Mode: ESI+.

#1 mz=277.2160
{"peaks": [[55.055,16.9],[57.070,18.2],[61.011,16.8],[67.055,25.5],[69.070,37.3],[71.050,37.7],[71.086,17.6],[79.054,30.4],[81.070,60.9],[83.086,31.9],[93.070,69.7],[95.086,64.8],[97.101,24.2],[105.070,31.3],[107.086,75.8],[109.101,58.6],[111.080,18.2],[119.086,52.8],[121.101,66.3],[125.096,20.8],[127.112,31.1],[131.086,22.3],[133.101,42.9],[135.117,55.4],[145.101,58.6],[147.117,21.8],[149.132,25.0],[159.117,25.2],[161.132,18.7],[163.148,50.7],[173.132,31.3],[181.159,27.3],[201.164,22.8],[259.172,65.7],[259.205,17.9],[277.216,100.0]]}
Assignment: Ion formula C18H29O2+; adduct and structure open. RT 253 s.

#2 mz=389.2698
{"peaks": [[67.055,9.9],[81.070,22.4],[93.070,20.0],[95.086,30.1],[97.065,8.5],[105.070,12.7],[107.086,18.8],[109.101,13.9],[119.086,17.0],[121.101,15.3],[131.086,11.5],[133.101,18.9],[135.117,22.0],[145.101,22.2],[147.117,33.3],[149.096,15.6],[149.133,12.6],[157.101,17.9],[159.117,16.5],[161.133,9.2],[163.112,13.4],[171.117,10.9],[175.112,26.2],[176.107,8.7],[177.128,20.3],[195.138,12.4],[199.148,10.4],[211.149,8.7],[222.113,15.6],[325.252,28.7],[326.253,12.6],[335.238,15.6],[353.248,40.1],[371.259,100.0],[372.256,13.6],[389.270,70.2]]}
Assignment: Peaks explained: 371.259 C24H35O3+, 353.248 C24H33O2+, 147.117 C11H15+, 95.086 C7H11+. Ion formula C24H37O4+; adduct and structure open. Class: Steroids and steroid derivatives. RT 254 s.

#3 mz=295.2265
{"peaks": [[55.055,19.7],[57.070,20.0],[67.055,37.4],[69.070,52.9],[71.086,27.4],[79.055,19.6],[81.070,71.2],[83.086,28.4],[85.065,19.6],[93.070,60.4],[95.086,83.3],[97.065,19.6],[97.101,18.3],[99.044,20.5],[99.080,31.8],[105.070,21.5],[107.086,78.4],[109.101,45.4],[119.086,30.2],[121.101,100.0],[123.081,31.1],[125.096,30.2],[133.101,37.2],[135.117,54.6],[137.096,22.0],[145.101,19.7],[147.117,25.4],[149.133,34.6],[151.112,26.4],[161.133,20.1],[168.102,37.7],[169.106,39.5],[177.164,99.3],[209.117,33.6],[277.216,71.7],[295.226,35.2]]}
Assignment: Fragments: 177.164 C13H21+, 121.101 C9H13+. Ion formula C18H31O3+; adduct and structure open. RT 256 s.

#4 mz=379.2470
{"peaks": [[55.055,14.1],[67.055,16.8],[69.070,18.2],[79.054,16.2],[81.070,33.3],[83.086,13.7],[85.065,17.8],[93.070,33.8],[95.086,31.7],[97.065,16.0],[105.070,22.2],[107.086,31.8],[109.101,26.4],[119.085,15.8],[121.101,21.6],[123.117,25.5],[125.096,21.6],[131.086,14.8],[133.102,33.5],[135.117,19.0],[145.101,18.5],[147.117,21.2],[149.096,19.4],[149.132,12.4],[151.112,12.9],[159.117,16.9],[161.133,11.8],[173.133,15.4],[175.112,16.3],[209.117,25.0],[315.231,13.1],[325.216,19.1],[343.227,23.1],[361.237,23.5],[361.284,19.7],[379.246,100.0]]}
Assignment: Assigned ions: 133.102 C10H13+, 93.070 C7H9+, 81.070 C6H9+. Likely formula C22H34O5 ([M+H]+, ion C22H35O5+). RT 261 s.

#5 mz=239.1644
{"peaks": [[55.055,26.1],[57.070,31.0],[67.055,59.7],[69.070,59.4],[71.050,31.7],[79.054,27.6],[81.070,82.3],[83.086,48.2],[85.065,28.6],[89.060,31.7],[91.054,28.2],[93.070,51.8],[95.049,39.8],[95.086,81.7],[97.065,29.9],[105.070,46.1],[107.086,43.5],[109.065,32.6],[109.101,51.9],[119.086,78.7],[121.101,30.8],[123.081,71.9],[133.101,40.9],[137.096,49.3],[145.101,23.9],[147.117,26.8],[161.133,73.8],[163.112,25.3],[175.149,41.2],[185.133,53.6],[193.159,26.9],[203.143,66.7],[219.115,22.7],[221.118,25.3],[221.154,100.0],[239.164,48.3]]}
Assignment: Fragments: 221.154 C14H21O2+, 119.086 C9H11+, 95.086 C7H11+, 81.070 C6H9+. Ion formula C14H23O3+; adduct and structure open. RT 262 s.

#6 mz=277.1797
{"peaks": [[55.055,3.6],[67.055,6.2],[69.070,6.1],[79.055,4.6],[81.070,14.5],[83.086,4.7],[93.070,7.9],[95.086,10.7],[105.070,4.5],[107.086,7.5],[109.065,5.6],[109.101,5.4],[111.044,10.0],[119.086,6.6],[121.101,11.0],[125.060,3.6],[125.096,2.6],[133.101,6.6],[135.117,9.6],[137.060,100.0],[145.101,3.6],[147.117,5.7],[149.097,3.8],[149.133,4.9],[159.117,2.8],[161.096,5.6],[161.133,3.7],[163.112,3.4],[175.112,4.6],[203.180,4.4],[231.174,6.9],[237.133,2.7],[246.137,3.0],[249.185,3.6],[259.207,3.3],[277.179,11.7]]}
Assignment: Peaks explained: 137.060 C8H9O2+, 135.117 C10H15+, 121.101 C9H13+, 111.044 C6H7O2+, 95.086 C7H11+, 81.070 C6H9+. Ion formula C17H25O3+; adduct and structure open. RT 263 s.

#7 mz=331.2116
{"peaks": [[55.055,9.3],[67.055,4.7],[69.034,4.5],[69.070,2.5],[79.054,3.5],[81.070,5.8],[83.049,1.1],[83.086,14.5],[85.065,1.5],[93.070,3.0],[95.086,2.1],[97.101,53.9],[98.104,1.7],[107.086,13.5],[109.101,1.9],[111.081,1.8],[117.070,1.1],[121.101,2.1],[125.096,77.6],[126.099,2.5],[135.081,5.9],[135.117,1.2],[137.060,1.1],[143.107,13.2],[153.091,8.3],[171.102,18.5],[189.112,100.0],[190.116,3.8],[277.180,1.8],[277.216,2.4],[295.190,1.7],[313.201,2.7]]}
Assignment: Main product ions: 189.112 C9H17O4+, 125.096 C8H13O+. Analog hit: MG 9:1;O2 | [M+H]+ | delta +68.0626 | +C5H8. 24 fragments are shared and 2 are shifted. Formula C17H30O6, [M+H]+. The scaffold is a hypothesis. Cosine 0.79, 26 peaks. RT 264 s.

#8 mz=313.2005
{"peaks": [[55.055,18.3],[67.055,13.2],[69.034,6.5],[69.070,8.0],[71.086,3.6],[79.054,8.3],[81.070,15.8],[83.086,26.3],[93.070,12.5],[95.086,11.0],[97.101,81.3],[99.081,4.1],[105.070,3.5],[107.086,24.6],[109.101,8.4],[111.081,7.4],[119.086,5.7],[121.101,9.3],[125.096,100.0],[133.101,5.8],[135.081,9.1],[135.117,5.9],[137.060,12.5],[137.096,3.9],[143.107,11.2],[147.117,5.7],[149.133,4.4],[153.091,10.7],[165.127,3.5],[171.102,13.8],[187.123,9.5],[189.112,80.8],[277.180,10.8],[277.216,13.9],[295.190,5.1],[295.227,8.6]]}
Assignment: Ion formula probably C17H29O5+. RT 265 s.

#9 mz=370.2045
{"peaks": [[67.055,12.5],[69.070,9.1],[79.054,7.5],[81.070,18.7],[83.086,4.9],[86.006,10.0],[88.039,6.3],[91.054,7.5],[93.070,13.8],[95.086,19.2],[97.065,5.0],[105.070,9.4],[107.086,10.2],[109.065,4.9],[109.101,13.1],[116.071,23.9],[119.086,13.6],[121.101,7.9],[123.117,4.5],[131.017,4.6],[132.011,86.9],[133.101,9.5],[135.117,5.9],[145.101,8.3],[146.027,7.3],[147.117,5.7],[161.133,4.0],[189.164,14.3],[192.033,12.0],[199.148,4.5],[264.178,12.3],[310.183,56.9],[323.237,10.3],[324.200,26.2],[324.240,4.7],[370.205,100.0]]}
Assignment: Fragments: 310.183 C17H28NO2S+, 132.011 C4H6NO2S+. Likely formula C19H31NO4S ([M+H]+, ion C19H32NO4S+). Class: Carboxylic acids and derivatives. RT 267 s.

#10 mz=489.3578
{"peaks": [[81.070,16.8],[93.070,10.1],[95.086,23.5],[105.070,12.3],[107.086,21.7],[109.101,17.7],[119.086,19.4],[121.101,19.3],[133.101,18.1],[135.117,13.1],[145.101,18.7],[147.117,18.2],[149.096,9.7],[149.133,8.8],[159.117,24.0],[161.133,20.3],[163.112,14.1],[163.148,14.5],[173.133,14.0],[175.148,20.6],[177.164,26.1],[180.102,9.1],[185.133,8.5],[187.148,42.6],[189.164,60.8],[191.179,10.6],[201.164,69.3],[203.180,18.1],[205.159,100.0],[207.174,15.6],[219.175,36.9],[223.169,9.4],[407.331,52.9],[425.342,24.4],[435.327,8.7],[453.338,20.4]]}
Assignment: Peaks explained: 205.159 C14H21O+, 201.164 C15H21+, 189.164 C14H21+. euscaphic acid, CC1CCC2(C(=O)O)CCC3(C)C(=CCC4C5(C)CC(O)C(O)C(C)(C)C5CCC43C)C2C1(C)O or a close isomer (C30H48O5, [M+H]+). Class: Prenol lipids. RT 269 s.
Possible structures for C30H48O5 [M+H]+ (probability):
  euscaphic acid, CC1CCC2(C(=O)O)CCC3(C)C(=CCC4C5(C)CC(O)C(O)C(C)(C)C5CCC43C)C2C1(C)O, p=0.49
  arjunic acid, CC1(C)CCC2(C(=O)O)CCC3(C)C(=CCC4C5(C)CC(O)C(O)C(C)(C)C5CCC43C)C2C1O, p=0.07
  CC(C(=O)O)C1(O)CCC2C3=CCC4C5(C)CC(O)C(O)C(C)(C)C5CCC4(C)C3(C)CCC21C, p=0.04
  CC1(C)CCC2(C(=O)O)CCC3(C)C(=CCC4C5(C)CC(O)C(O)C(C)(C)C5CCC43C)C2(O)C1, p=0.04
  other, p=0.36

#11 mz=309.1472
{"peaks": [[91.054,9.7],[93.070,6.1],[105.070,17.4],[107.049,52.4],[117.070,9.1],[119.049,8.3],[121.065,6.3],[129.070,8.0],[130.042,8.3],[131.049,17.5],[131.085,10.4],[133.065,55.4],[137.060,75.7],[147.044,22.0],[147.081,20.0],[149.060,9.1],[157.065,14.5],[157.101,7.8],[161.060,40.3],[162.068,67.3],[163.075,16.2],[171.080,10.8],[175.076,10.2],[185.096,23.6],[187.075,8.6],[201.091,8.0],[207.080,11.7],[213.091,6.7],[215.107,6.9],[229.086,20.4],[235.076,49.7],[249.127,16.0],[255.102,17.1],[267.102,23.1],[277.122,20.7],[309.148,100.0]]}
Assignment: Fragment formulas: 235.076 C16H11O2+, 137.060 C8H9O2+, 133.065 C9H9O+, 107.049 C7H7O+. Ion formula C20H21O3+; adduct and structure open. RT 269 s.

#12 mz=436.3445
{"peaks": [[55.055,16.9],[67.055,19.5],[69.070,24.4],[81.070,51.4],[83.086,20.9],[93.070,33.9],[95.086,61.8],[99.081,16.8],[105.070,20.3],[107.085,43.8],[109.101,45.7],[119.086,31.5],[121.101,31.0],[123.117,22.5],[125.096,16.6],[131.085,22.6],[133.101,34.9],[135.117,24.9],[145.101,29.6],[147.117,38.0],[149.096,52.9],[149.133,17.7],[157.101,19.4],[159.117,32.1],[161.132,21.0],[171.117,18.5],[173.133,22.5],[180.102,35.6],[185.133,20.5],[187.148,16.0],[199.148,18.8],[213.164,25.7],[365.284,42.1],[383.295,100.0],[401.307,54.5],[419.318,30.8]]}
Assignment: Peaks explained: 383.295 C26H39O2+, 95.086 C7H11+. Ion formula C26H46NO4+; adduct and structure open. RT 276 s.

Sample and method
Sample origin: Homo sapiens
Instrument: Q Exactive
Preparation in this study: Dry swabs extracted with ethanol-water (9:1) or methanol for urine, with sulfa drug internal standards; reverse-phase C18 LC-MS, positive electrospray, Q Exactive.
Material: feces
Extract: ethanol-water (9:1)
Method: C18 positive ESI, Q Exactive
Clinical group: healthy
Project: Amerindians UrbanizationGradient
MassIVE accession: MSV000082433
